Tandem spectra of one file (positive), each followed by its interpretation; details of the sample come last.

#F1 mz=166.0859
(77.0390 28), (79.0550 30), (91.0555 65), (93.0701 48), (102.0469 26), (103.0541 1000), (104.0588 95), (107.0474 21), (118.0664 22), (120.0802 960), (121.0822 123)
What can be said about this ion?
Putatively Phenylalanine (C9H11NO2, [M+H]+): NC(Cc1ccccc1)C(=O)O. Belongs to Organic acids and derivatives / Carboxylic acids and derivatives. Observed at 0.5 min.

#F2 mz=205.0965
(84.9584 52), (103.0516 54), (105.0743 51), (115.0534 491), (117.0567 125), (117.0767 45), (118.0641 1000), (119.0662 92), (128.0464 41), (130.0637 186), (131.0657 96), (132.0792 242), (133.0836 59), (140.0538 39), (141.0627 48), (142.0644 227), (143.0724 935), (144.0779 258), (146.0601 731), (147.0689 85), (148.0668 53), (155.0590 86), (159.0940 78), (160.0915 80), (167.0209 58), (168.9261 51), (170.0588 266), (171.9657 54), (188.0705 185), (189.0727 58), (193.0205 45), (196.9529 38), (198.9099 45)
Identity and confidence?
Level 3: C11H12N2O2 | [M+H]+ | Tryptophan or isomer | NC(Cc1c[nH]c2ccccc12)C(=O)O. Belongs to Organoheterocyclic compounds > Indoles and derivatives. Observed at 0.9 min.

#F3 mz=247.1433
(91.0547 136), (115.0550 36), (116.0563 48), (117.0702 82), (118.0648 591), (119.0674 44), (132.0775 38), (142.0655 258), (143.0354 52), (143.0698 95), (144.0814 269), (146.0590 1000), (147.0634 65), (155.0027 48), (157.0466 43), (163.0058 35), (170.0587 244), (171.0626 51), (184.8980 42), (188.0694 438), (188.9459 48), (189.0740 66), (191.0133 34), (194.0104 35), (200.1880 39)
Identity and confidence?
The ion is C14H19N2O2+. Class: Carboxylic acids and derivatives. Observed at 1.3 min.

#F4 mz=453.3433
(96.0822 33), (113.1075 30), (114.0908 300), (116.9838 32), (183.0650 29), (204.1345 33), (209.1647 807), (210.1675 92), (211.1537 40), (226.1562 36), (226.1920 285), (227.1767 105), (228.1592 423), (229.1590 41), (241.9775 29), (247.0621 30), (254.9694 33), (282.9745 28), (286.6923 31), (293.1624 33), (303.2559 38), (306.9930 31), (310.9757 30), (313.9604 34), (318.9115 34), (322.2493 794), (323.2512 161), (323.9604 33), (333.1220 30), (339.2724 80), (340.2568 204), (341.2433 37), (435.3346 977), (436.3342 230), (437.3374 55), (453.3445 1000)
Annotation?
The ion is C24H45N4O4+. Observed at 3.2 min.

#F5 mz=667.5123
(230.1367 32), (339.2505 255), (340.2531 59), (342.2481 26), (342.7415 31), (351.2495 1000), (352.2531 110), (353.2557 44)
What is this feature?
Not annotated. Observed at 7.5 min.

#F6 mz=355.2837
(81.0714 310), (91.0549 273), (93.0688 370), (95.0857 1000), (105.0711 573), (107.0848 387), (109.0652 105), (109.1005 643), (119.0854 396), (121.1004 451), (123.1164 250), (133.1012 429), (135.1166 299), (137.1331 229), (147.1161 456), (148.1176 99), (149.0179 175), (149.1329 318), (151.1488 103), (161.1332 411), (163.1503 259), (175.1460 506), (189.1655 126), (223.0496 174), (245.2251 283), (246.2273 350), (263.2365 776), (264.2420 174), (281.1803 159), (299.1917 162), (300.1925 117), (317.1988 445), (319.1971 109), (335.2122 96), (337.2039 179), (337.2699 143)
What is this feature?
C21H39O4+; most likely C21H38O4 as [M+H]+. No structure assigned. Class: Fatty Acyls. Observed at 7.6 min.

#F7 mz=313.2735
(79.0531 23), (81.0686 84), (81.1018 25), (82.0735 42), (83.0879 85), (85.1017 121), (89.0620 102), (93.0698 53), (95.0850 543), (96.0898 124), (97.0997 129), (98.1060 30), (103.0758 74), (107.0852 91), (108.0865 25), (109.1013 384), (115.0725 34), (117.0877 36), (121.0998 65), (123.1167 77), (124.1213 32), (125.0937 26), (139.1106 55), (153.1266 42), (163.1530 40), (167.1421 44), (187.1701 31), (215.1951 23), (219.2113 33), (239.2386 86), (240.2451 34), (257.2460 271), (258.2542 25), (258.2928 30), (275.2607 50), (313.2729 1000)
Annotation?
The ion is C19H37O3+. Observed at 7.8 min.

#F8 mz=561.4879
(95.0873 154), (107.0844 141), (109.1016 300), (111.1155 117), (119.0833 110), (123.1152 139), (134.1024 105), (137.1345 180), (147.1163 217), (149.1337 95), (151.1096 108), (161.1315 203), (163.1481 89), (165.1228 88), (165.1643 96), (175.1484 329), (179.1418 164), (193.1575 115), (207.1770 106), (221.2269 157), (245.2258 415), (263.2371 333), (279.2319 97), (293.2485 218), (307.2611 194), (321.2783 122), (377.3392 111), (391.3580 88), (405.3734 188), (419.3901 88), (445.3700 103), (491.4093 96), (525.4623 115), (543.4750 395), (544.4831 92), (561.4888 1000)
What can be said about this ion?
Assigned ions: 543.4750 C36H63O3+, 245.2258 C18H29+. The ion is C36H65O4+. Class: Fatty Acyls. Observed at 8.1 min.

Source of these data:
Source: Homo sapiens
MS platform: maXis
Extract: methanol-water (4:1)
Method: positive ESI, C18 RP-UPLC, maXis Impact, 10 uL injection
Clinical group: healthy
Material: breast milk
Accession: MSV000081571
